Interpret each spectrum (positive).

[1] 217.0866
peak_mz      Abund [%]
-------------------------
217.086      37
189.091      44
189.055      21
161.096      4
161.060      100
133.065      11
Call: Ion formula C13H13O3+; adduct and structure open. Confidence 1.00. tR 355 s.
Fragment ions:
  217.086: C13H13O3+ (precursor)
  189.091: C12H13O2+
  189.055: C11H9O3+
  161.060: C10H9O2+
  133.065: C9H9O+

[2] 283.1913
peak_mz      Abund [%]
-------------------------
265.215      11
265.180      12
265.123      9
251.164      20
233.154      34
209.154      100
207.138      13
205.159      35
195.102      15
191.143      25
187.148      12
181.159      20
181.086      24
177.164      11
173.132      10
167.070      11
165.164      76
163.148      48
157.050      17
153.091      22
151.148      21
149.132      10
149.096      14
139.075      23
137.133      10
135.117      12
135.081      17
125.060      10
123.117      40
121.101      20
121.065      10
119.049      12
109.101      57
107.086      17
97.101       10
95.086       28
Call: Ion C16H27O4+, likely [M+H]+ of C16H26O4; structure open. Confidence 0.86. tR 626 s.
Fragment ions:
  265.180: C16H25O3+
  251.164: C15H23O3+
  233.154: C15H21O2+
  209.154: C13H21O2+
  207.138: C13H19O2+
  205.159: C14H21O+
  195.102: C11H15O3+
  191.143: C13H19O+
  187.148: C14H19+
  181.159: C12H21O+
  181.086: C10H13O3+
  177.164: C13H21+
  173.132: C13H17+
  167.070: C9H11O3+
  165.164: C12H21+
  163.148: C12H19+
  157.050: C7H9O4+
  153.091: C9H13O2+
  151.148: C11H19+
  149.132: C11H17+
  149.096: C10H13O+
  139.075: C8H11O2+
  137.133: C10H17+
  135.117: C10H15+
  135.081: C9H11O+
  125.060: C7H9O2+
  123.117: C9H15+
  121.101: C9H13+
  121.065: C8H9O+
  119.049: C8H7O+
  109.101: C8H13+
  107.086: C8H11+
  97.101: C7H13+
  95.086: C7H11+

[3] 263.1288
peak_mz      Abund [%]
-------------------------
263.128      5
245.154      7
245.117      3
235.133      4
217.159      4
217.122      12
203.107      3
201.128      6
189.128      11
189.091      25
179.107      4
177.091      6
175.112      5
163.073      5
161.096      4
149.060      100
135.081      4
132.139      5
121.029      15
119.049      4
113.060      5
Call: Ion formula C15H19O4+; adduct and structure open. Confidence 1.00. tR 414 s.
Fragment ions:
  263.128: C15H19O4+ (precursor)
  235.133: C14H19O3+
  217.122: C14H17O2+
  201.128: C14H17O+
  189.128: C13H17O+
  189.091: C12H13O2+
  177.091: C11H13O2+
  175.112: C12H15O+
  161.096: C11H13O+
  149.060: C9H9O2+
  135.081: C9H11O+
  121.029: C7H5O2+
  119.049: C8H7O+
  113.060: C6H9O2+

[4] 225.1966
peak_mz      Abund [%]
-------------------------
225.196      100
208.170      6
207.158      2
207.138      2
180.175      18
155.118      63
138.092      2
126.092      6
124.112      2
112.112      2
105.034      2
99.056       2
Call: Ion C13H25N2O+, likely [M+H]+ of C13H24N2O; structure open. Confidence 0.81. tR 388 s.
Fragment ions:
  225.196: C13H25N2O+ (precursor)
  208.170: C13H22NO+
  180.175: C12H22N+
  155.118: C8H15N2O+
  126.092: C7H12NO+

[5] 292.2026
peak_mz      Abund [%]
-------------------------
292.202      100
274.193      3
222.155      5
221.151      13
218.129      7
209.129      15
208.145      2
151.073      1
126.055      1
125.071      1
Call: Best formula C16H25N3O2 as [M+H]+; not identified further. tR 320 s.
Fragment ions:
  292.202: C16H26N3O2+ (precursor)
  274.193: C16H24N3O+
  221.151: C12H19N3O+•
  218.129: C12H16N3O+
  209.129: C11H17N2O2+
  208.145: C11H18N3O+
  126.055: C6H8NO2+
  125.071: C6H9N2O+

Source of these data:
Species: Homo sapiens
Instrument: LTQ Orbitrap Velos
Preparation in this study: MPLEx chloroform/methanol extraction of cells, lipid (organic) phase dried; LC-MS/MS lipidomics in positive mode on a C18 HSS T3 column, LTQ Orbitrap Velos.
This injection: method: lipidomics LC-MS/MS, HSST3 column, positive mode; material: primary lung fibroblasts; time: 0 h; treatment: mock infection (control)
Title: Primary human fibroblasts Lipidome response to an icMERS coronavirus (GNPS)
